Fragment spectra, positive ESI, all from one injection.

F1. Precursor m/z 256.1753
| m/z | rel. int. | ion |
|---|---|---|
| 89.060 | 100 | C4H9O2+ |
| 239.149 | 90 | C10H23O6+ loss of NH3 |
| 133.086 | 54 | C6H13O3+ |
| 232.928 | 36 |  |
| 84.960 | 33 |  |
| 57.071 | 29 | C4H9+ |
| 60.045 | 23 |  |
| 214.922 | 18 |  |
| 214.216 | 10 |  |
| 158.927 | 9 |  |
Interpretation: The ion is C10H26NO6+. Confidence 0.96. RT = 86 s

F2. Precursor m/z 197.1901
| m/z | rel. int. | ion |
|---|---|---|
| 95.086 | 100 | C7H11+ |
| 57.071 | 82 | C4H9+ |
| 81.070 | 68 | C6H9+ |
| 67.055 | 54 | C5H7+ |
| 109.101 | 50 | C8H13+ loss of C5H12O |
| 71.050 | 38 | C4H7O+ |
| 69.071 | 37 | C5H9+ |
| 55.055 | 36 | C4H7+ |
| 85.065 | 30 | C5H9O+ |
| 57.034 | 29 | C3H5O+ |
Interpretation: The ion is C13H25O+. Confidence 0.99. RT = 11 s

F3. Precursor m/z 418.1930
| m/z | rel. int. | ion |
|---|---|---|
| 72.081 | 100 | C4H10N+ |
| 169.061 | 55 | C7H9N2O3+ |
| 118.086 | 46 | C5H12NO2+ |
| 84.045 | 33 | C4H6NO+ |
| 129.102 | 32 | C6H13N2O+ |
| 354.177 | 28 |  |
| 175.107 | 26 | C7H15N2O3+ |
| 283.103 | 25 |  |
| 198.087 | 21 | C8H12N3O3+ |
| 232.129 | 20 | C9H18N3O4+ |
Interpretation: C16H28N5O8+; most likely C16H27N5O8 as [M+H]+. No structure assigned. Likely class: Polypeptides. Confidence 0.98. RT = 35 s.
Chance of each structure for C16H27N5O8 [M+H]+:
- CC(C)C(NC(=O)CNC(=O)CNC(=O)CNC(=O)C(N)CCC(=O)O)C(=O)O (in silico), p=0.21
- other, p=0.79

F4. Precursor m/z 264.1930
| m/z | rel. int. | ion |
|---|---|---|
| 264.194 | 100 | C14H27NNaO2+ precursor |
| 109.101 | 15 | C8H13+ |
| 229.143 | 14 |  |
| 246.160 | 13 |  |
| 69.070 | 7 | C5H9+ |
| 226.218 | 7 |  |
| 177.090 | 7 | C9H14NaO2+ loss of C5H13N |
| 173.116 | 6 |  |
| 67.055 | 5 | C5H7+ |
| 72.045 | 4 | C3H6NO+ |
Interpretation: The ion is C14H27NNaO2+. Another ion of the same compound would help confirm this. Confidence 0.95. RT = 236 s

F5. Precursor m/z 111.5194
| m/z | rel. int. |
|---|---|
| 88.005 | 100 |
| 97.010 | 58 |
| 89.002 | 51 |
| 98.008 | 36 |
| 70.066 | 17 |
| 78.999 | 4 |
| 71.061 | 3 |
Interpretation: Not annotated. RT = 570 s

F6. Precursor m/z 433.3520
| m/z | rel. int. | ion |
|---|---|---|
| 107.049 | 100 | C7H7O+ |
| 267.122 | 50 |  |
| 83.049 | 16 | C5H7O+ |
| 415.175 | 16 |  |
| 341.303 | 15 |  |
| 75.045 | 10 | C3H7O2+ |
| 71.050 | 8 | C4H7O+ |
| 57.071 | 8 | C4H9+ |
| 415.340 | 8 |  |
| 71.086 | 7 | C5H11+ |
Interpretation: C24H49O6+; most likely C24H48O6 as [M+H]+. No structure assigned. Likely class: Glycerolipids. Confidence 0.97. RT = 500 s.
Chance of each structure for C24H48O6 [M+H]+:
- 3-(2,3-Dihydroxypropoxy)-2-hydroxypropyl stearate, CCCCCCCCCCCCCCCCCC(=O)OCC(O)COCC(O)CO, p=0.47
- CCCCCCCCCCCCCCCCCC(=O)OC(CO)COCC(O)CO, p=0.07
- [2-(2,3-dihydroxypropoxy)-3-hydroxypropyl] octadecanoate, CCCCCCCCCCCCCCCCCC(=O)OCC(CO)OCC(O)CO, p=0.05
- CC(C)CCCCCCCCCCCCCCC(=O)OCC(O)COCC(O)CO, p=0.04
- other, p=0.37

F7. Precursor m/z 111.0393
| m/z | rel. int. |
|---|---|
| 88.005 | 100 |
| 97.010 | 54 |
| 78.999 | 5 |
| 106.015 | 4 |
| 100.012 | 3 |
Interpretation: Not annotated. RT = 505 s

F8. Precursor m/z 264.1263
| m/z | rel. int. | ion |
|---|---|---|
| 85.029 | 100 | C4H5O2+ |
| 264.126 | 69 | C11H22NO4S+ precursor |
| 75.027 | 27 | C3H7S+ |
| 60.081 | 14 | C3H10N+ |
| 205.053 | 10 | C8H13O4S+ loss of C3H9N |
| 103.022 | 6 | C4H7OS+ |
| 144.102 | 3 |  |
| 61.011 | 3 |  |
Interpretation: The ion is C11H22NO4S+. Likely class: Fatty Acyls. Confidence 0.97. RT = 56 s

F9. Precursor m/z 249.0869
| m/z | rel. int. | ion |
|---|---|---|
| 188.071 | 100 | C11H10NO2+ loss of CH3NO2 |
| 146.060 | 61 | C9H8NO+ |
| 55.935 | 46 |  |
| 84.960 | 39 |  |
| 176.071 | 33 | C10H10NO2+ loss of C2H3NO2 |
| 118.065 | 24 | C8H8N+ |
| 192.911 | 24 |  |
| 132.081 | 23 | C9H10N+ |
| 74.024 | 20 | C2H4NO2+ |
| 194.944 | 20 |  |
Interpretation: C12H13N2O4+; most likely C12H12N2O4 as [M+H]+. No structure assigned. Confidence 0.95. RT = 100 s.
Chance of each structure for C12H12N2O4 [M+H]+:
- 2-(carboxyamino)-3-(1H-indol-3-yl)propanoic acid, O=C(O)NC(Cc1c[nH]c2ccccc12)C(=O)O, p=0.11
- 3-(2-amino-2-carboxyethyl)indole-1-carboxylic acid, NC(Cc1cn(C(=O)O)c2ccccc12)C(=O)O, p=0.03
- other, p=0.86

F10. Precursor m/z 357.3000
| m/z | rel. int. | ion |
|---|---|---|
| 265.252 | 100 | C18H33O+ loss of C3H8O3 |
| 81.070 | 89 | C6H9+ |
| 95.086 | 87 | C7H11+ |
| 247.242 | 85 | C18H31+ |
| 121.101 | 81 | C9H13+ |
| 69.070 | 79 | C5H9+ |
| 339.289 | 75 | C21H39O3+ loss of H2O |
| 67.055 | 71 | C5H7+ |
| 83.086 | 65 | C6H11+ |
| 135.117 | 61 | C10H15+ |
Interpretation: Lipid MG 18:1 (C21H40O4, [M+H]+), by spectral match. Belongs to monoacylglycerol. RT = 490 s

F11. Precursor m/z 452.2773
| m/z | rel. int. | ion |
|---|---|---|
| 311.258 | 100 | C19H35O3+ |
| 62.061 | 30 | C2H8NO+ |
| 69.071 | 19 | C5H9+ |
| 104.107 | 16 | C5H14NO+ |
| 86.097 | 12 | C5H12N+ |
| 55.055 | 12 | C4H7+ |
| 184.074 | 11 | C5H15NO4P+ |
| 83.086 | 10 | C6H11+ |
| 434.264 | 10 |  |
| 81.070 | 10 | C6H9+ |
Interpretation: The ion is C21H43NO7P+. Likely class: Glycerophospholipids. Confidence 1.00. RT = 368 s

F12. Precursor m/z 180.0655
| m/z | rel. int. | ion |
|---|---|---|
| 105.034 | 100 | C7H5O+ loss of C2H5NO2 |
| 174.985 | 37 |  |
| 56.966 | 15 |  |
| 156.974 | 6 |  |
| 95.050 | 5 | C6H7O+ loss of C3H3NO2 |
| 180.065 | 4 | C9H10NO3+ precursor |
| 97.992 | 4 |  |
Interpretation: The ion is C9H10NO3+. Likely class: Benzene and substituted derivatives. Confidence 1.00. RT = 143 s

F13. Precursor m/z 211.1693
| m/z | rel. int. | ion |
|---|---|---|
| 193.159 | 100 | C13H21O+ loss of H2O |
| 57.071 | 42 | C4H9+ |
| 81.071 | 34 | C6H9+ |
| 128.951 | 32 |  |
| 83.050 | 30 | C5H7O+ |
| 109.102 | 30 | C8H13+ |
| 95.086 | 29 | C7H11+ |
| 146.961 | 22 |  |
| 67.055 | 21 | C5H7+ |
| 81.034 | 18 | C5H5O+ |
Interpretation: The ion is C13H23O2+. Confidence 0.99. RT = 292 s

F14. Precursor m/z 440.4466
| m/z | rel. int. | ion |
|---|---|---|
| 440.446 | 100 | C28H58NO2+ precursor |
| 226.253 | 51 | C15H32N+ |
| 241.216 | 48 | C15H29O2+ |
| 57.071 | 22 | C4H9+ |
| 244.263 | 15 | C15H34NO+ |
| 71.086 | 11 | C5H11+ |
| 85.102 | 8 | C6H13+ |
| 62.061 | 4 | C2H8NO+ |
| 95.086 | 4 | C7H11+ |
| 69.070 | 3 | C5H9+ |
Interpretation: C28H58NO2+; most likely C28H57NO2 as [M+H]+. No structure assigned. Likely class: Fatty Acyls. Confidence 0.99. RT = 480 s

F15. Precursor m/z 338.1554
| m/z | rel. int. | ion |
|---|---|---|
| 280.092 | 100 |  |
| 70.066 | 90 | C4H8N+ |
| 221.018 | 59 |  |
| 104.107 | 53 | C5H14NO+ |
| 114.055 | 40 | C5H8NO2+ |
| 159.077 | 38 | C6H11N2O3+ |
| 176.103 | 34 | C6H14N3O3+ |
| 162.050 | 25 |  |
| 113.071 | 25 | C5H9N2O+ |
| 237.087 | 17 | C11H13N2O4+ |
Interpretation: C12H24N3O8+; most likely C12H23N3O8 as [M+H]+. No structure assigned. Confidence 0.97. RT = 24 s.
Chance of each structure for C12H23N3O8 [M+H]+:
- NC(=O)NCCCC(NC1OC(CO)C(O)C(O)C1O)C(=O)O, p=0.21
- NC(=O)NCCCC(NC(C=O)C(O)C(O)C(O)CO)C(=O)O (in silico), p=0.03
- other, p=0.76

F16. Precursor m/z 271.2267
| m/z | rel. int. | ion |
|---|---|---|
| 271.226 | 100 | C16H31O3+ precursor |
| 81.070 | 76 | C6H9+ |
| 95.086 | 74 | C7H11+ |
| 69.071 | 73 | C5H9+ |
| 83.086 | 61 | C6H11+ |
| 109.101 | 59 | C8H13+ |
| 67.055 | 53 | C5H7+ |
| 57.071 | 52 | C4H9+ |
| 97.101 | 48 | C7H13+ |
| 57.034 | 32 | C3H5O+ |
Interpretation: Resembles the [M+H]+ spectrum of FA 18:2;O (m/z 297.2424); the precursor differs by -C2H2. That gives C16H30O3 ([M+H]+). Reads as C2H2 fewer. The scaffold is a hypothesis. RT = 410 s

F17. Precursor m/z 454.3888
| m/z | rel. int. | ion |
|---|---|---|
| 85.029 | 100 | C4H5O2+ |
| 454.389 | 67 | C27H52NO4+ precursor |
| 60.082 | 10 | C3H10N+ |
Interpretation: Fragments are those of a acylcarnitine. Mass fits CAR 20:1, C27H51NO4, as [M+H]+. The chain is known only by its carbons and double bonds. RT = 432 s

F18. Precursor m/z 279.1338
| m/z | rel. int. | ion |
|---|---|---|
| 148.112 | 100 | C10H14N+ |
| 175.123 | 96 | C11H15N2+ |
| 82.066 | 79 | C5H8N+ |
| 122.060 | 57 | C7H8NO+ |
| 84.081 | 54 | C5H10N+ |
| 149.023 | 54 | C8H5O3+ |
| 146.096 | 47 | C10H12N+ |
| 134.097 | 44 | C9H12N+ |
| 94.066 | 44 | C6H8N+ |
| 237.123 | 44 | C12H17N2O3+ loss of C2H2O |
Interpretation: Best ion formula, uncertain: C14H19N2O4+. Confidence 0.52. RT = 182 s

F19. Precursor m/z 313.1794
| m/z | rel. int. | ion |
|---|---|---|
| 313.179 | 100 | C20H25O3+ precursor |
| 159.080 | 60 | C11H11O+ |
| 185.096 | 54 | C13H13O+ |
| 91.055 | 25 | C7H7+ |
| 211.112 | 11 | C15H15O+ |
| 131.086 | 9 | C10H11+ |
| 197.096 | 9 | C14H13O+ |
| 108.044 | 9 |  |
| 157.101 | 8 | C12H13+ |
| 267.174 | 8 | C19H23O+ loss of CH2O2 |
Interpretation: The ion is C20H25O3+. Confidence 1.00. RT = 312 s

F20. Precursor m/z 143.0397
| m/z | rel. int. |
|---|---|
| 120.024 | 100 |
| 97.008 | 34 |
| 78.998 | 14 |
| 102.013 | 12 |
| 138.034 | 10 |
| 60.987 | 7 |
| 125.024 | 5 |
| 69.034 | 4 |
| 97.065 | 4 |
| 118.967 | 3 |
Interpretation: Unassigned. RT = 177 s

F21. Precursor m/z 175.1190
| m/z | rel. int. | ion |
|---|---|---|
| 70.066 | 100 | C4H8N+ |
| 112.076 | 33 |  |
| 175.119 | 32 | C6H15N4O2+ precursor |
| 151.938 | 29 |  |
| 60.056 | 27 |  |
| 116.071 | 27 | C5H10NO2+ loss of CH5N3 |
| 92.900 | 20 |  |
| 133.927 | 14 |  |
| 130.098 | 10 | C5H12N3O+ loss of CH3NO |
| 87.045 | 9 |  |
Interpretation: Tentative: Arginine (C6H14N4O2, [M+H]+), N=C(N)NCCCC(N)C(=O)O, or a close isomer. Class: Organic acids and derivatives > Carboxylic acids and derivatives. RT = 19 s

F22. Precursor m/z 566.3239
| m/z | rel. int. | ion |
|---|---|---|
| 104.107 | 100 | C5H14NO+ |
| 184.073 | 86 | C5H15NO4P+ |
| 86.097 | 52 | C5H12N+ |
| 125.000 | 25 | C2H6O4P+ |
| 566.326 | 20 | C30H49NO7P+ precursor |
| 60.081 | 17 | C3H10N+ |
| 71.074 | 6 |  |
| 548.311 | 6 |  |
| 98.985 | 4 |  |
| 91.055 | 3 |  |
Interpretation: Best ion formula, uncertain: C30H49NO7P+. Confidence 0.51. RT = 375 s

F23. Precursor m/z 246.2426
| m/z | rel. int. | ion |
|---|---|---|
| 246.243 | 100 | C14H32NO2+ precursor |
| 88.076 | 13 |  |
| 70.066 | 10 |  |
| 106.087 | 7 |  |
| 228.232 | 6 | C14H30NO+ loss of H2O |
| 57.071 | 5 | C4H9+ |
| 102.092 | 3 |  |
| 176.972 | 2 |  |
| 76.040 | 2 |  |
| 204.966 | 2 |  |
Interpretation: The ion is C14H32NO2+. Confidence 1.00. RT = 278 s

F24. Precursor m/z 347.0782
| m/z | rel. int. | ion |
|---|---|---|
| 347.078 | 100 | C13H16N4NaO4S+ precursor |
| 156.077 | 10 | C6H10N3O2+ |
| 144.003 | 7 |  |
| 243.087 | 3 | C10H12N4NaO2+ |
| 191.970 | 3 |  |
| 154.061 | 2 | C6H8N3O2+ |
| 113.060 | 2 | C6H9O2+ |
| 128.008 | 2 |  |
| 151.097 | 1 |  |
| 89.060 | 1 | C4H9O2+ |
Interpretation: C13H16N4NaO4S+; most likely C13H16N4O4S as [M+Na]+. No structure assigned. Likely class: Benzene and substituted derivatives. Another ion of the same compound would help confirm this. Confidence 0.93. RT = 292 s

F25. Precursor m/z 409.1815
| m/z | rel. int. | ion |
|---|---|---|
| 72.081 | 100 | C4H10N+ |
| 247.129 | 68 | C10H19N2O5+ |
| 118.086 | 59 | C5H12NO2+ |
| 184.097 | 52 | C9H14NO3+ |
| 84.045 | 30 | C4H6NO+ |
| 230.102 | 27 | C10H16NO5+ |
| 289.139 | 25 | C12H21N2O6+ |
| 126.055 | 22 | C6H8NO2+ |
| 325.139 | 22 | C15H21N2O6+ loss of CH8O4 |
| 391.171 | 19 | C16H27N2O9+ loss of H2O |
Interpretation: C16H29N2O10+; most likely C16H28N2O10 as [M+H]+. No structure assigned. Likely class: Carboxylic acids and derivatives. Confidence 0.97. RT = 41 s

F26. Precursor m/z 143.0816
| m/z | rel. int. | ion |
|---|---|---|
| 85.029 | 100 | C4H5O2+ loss of C2H6N2 |
| 102.128 | 100 |  |
| 98.061 | 61 | C5H8NO+ loss of CH3NO |
| 85.040 | 57 | C3H5N2O+ loss of C3H6O |
| 98.097 | 44 |  |
| 86.097 | 34 |  |
| 111.079 | 32 |  |
| 59.061 | 26 | C2H7N2+ loss of C4H4O2 |
| 60.081 | 25 | C3H10N+ loss of C3HNO2 |
| 60.045 | 25 | C2H6NO+ loss of C4H5NO |
Interpretation: The ion is C6H11N2O2+. Confidence 0.98. RT = 677 s

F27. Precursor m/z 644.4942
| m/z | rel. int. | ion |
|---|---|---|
| 89.060 | 100 | C4H9O2+ |
| 133.086 | 65 | C6H13O3+ |
| 459.280 | 34 | C20H43O11+ |
| 177.112 | 28 | C8H17O4+ |
| 87.044 | 8 | C4H7O2+ |
| 221.138 | 6 |  |
| 130.086 | 4 |  |
| 415.253 | 3 |  |
| 644.498 | 3 | C32H70NO11+ precursor |
| 371.228 | 3 |  |
Interpretation: C32H70NO11+; most likely C32H66O11 as [M+NH4]+. No structure assigned. Likely class: Organooxygen compounds. Confidence 0.90. RT = 440 s.
Chance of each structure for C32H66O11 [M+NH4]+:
- CCCCCCCCCCCCOCCOCCOCCOCCOCCOCCOCCOCCOCCOCCO, p=0.37
- CC(C)CC(C)CC(CC(C)C)OCCOCCOCCOCCOCCOCCOCCOCCOCCOCCO, p=0.06
- CCCCCCCCCCC(C)OCCOCCOCCOCCOCCOCCOCCOCCOCCOCCO (in silico), p=0.04
- other, p=0.53

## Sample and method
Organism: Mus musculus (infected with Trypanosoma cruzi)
MS platform: Q Exactive
Extract: methanol (100%)
Treatment: benznidazole
Method: polar C18, positive mode, Q Exactive
Material: blood plasma
Health: chronic Chagas disease
Latitude and longitude as deposited: 35.19 N, 97.44 W
Project: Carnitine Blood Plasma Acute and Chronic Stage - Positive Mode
